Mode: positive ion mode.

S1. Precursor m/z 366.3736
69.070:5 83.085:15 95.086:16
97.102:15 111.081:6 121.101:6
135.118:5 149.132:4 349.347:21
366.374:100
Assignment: The ion is C24H48NO+. Estimated probability 1.00. RT 1148 s.
Peak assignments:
- m/z 69.070 C5H9+
- m/z 83.085 C6H11+
- m/z 95.086 C7H11+
- m/z 97.102 C7H13+
- m/z 111.081 C7H11O+
- m/z 121.101 C9H13+
- m/z 135.118 C10H15+
- m/z 149.132 C11H17+
- m/z 349.347 C24H45O+ loss of NH3
- m/z 366.374 precursor

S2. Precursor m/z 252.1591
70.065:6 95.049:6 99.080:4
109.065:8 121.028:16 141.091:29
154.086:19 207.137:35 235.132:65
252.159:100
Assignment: The ion is C14H22NO3+. Likely class: Pyrans. Estimated probability 1.00. RT 338 s.
Peak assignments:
- m/z 70.065 C4H8N+
- m/z 95.049 C6H7O+
- m/z 99.080 C6H11O+
- m/z 109.065 C7H9O+
- m/z 121.028 C7H5O2+
- m/z 141.091 C8H13O2+
- m/z 154.086 C8H12NO2+ loss of C6H10O
- m/z 207.137 C13H19O2+ loss of CH3NO
- m/z 235.132 C14H19O3+ loss of NH3
- m/z 252.159 precursor

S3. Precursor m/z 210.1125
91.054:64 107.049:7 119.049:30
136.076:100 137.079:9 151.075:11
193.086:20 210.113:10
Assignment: Tyrosine ethyl ester, CCOC(=O)C(N)Cc1ccc(O)cc1; C11H15NO3, [M+H]+. No standard was run. Likely class: Carboxylic acids and derivatives. Estimated probability 0.92. RT 107 s.
Peak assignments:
- m/z 91.054 C7H7+ benzyl/tropylium
- m/z 107.049 C7H7O+ hydroxybenzyl
- m/z 119.049 C8H7O+ loss of C3H9NO2
- m/z 136.076 C8H10NO+ tyrosine immonium
- m/z 151.075 C9H11O2+ loss of C2H5NO
- m/z 193.086 C11H13O3+ loss of NH3
- m/z 210.113 precursor
Possible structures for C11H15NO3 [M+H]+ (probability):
- Tyrosine ethyl ester, CCOC(=O)C(N)Cc1ccc(O)cc1, p=92%
- none of these, p=8%

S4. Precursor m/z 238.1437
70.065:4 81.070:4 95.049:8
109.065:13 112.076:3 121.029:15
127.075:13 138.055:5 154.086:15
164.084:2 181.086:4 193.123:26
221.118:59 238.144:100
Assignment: The ion is C13H20NO3+. Estimated probability 0.99. RT 267 s.
Peak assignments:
- m/z 70.065 C4H8N+
- m/z 81.070 C6H9+
- m/z 95.049 C6H7O+
- m/z 109.065 C7H9O+
- m/z 112.076 C6H10NO+
- m/z 121.029 C7H5O2+
- m/z 127.075 C7H11O2+
- m/z 138.055 C7H8NO2+
- m/z 154.086 C8H12NO2+ loss of C5H8O
- m/z 181.086 C10H13O3+ loss of C3H7N
- m/z 193.123 C12H17O2+ loss of CH3NO
- m/z 221.118 C13H17O3+ loss of NH3
- m/z 238.144 precursor

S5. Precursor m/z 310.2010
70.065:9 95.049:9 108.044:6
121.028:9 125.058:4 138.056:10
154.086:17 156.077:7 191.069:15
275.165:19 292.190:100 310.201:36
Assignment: The ion is C17H28NO4+. Estimated probability 1.00. RT 309 s.
Peak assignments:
- m/z 70.065 C4H8N+
- m/z 95.049 C6H7O+
- m/z 108.044 C6H6NO+
- m/z 121.028 C7H5O2+
- m/z 138.056 C7H8NO2+
- m/z 154.086 C8H12NO2+
- m/z 275.165 C17H23O3+ loss of H2O + NH3
- m/z 292.190 C17H26NO3+ loss of H2O
- m/z 310.201 precursor

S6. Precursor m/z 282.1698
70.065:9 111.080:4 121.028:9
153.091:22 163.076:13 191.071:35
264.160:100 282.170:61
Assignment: C15H24NO4+; most likely C15H23NO4 as [M+H]+. No structure assigned. Estimated probability 0.95. RT 239 s.
Peak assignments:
- m/z 70.065 C4H8N+
- m/z 111.080 C7H11O+
- m/z 121.028 C7H5O2+
- m/z 153.091 C9H13O2+
- m/z 163.076 C10H11O2+
- m/z 264.160 C15H22NO3+ loss of H2O
- m/z 282.170 precursor
Possible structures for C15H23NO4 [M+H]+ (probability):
- ethyl 4-[bis(2-hydroxypropyl)amino]benzoate, CCOC(=O)c1ccc(N(CC(C)O)CC(C)O)cc1, p=40%
- none of these, p=60%

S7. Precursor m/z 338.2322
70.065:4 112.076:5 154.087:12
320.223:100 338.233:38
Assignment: The ion is C19H32NO4+. Estimated probability 0.97. RT 381 s.
Peak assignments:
- m/z 70.065 C4H8N+
- m/z 112.076 C6H10NO+
- m/z 154.087 C8H12NO2+
- m/z 320.223 C19H30NO3+ loss of H2O
- m/z 338.233 precursor

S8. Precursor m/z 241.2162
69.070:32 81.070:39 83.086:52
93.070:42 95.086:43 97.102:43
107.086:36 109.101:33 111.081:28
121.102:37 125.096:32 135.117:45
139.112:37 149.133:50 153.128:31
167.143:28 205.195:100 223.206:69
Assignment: The ion is C15H29O2+. Estimated probability 1.00. RT 634 s.
Peak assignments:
- m/z 69.070 C5H9+
- m/z 81.070 C6H9+
- m/z 83.086 C6H11+
- m/z 93.070 C7H9+
- m/z 95.086 C7H11+
- m/z 97.102 C7H13+
- m/z 107.086 C8H11+
- m/z 109.101 C8H13+
- m/z 111.081 C7H11O+
- m/z 121.102 C9H13+
- m/z 125.096 C8H13O+
- m/z 139.112 C9H15O+
- m/z 153.128 C10H17O+ loss of C5H12O
- m/z 167.143 C11H19O+ loss of C4H10O
- m/z 205.195 C15H25+ loss of 2 H2O
- m/z 223.206 C15H27O+ loss of H2O

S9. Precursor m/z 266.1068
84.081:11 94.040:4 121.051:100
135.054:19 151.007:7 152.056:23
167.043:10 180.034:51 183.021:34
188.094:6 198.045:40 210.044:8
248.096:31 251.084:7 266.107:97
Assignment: C11H16N5OS+; most likely C11H15N5OS as [M+H]+. No structure assigned. Likely class: Imidazopyrimidines. Estimated probability 0.96. RT 343 s.
Peak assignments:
- m/z 84.081 C5H10N+
- m/z 94.040 C4H4N3+
- m/z 121.051 C5H5N4+
- m/z 151.007 C5H3N4S+
- m/z 152.056 C5H6N5O+
- m/z 180.034 C6H6N5S+ loss of C5H10O
- m/z 198.045 C6H8N5OS+ loss of C5H8
- m/z 210.044 C7H8N5OS+ loss of C4H8
- m/z 248.096 C11H14N5S+ loss of H2O
- m/z 266.107 precursor
Possible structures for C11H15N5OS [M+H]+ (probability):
- CC(C)=CCNc1nc(S(C)=O)nc2nc[nH]c12 (in silico), p=21%
- none of these, p=79%

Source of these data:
MS platform: impact II
Preparation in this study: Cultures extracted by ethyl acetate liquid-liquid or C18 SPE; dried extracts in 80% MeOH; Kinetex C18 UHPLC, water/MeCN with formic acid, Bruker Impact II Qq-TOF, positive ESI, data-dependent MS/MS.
Sample metadata: run type: medium control; medium: SCFM2; dose: 30 uM; time: 24 h; extract: C18 solid-phase extraction
Dataset: Burkholderia trimethoprim SCFM2vsLB
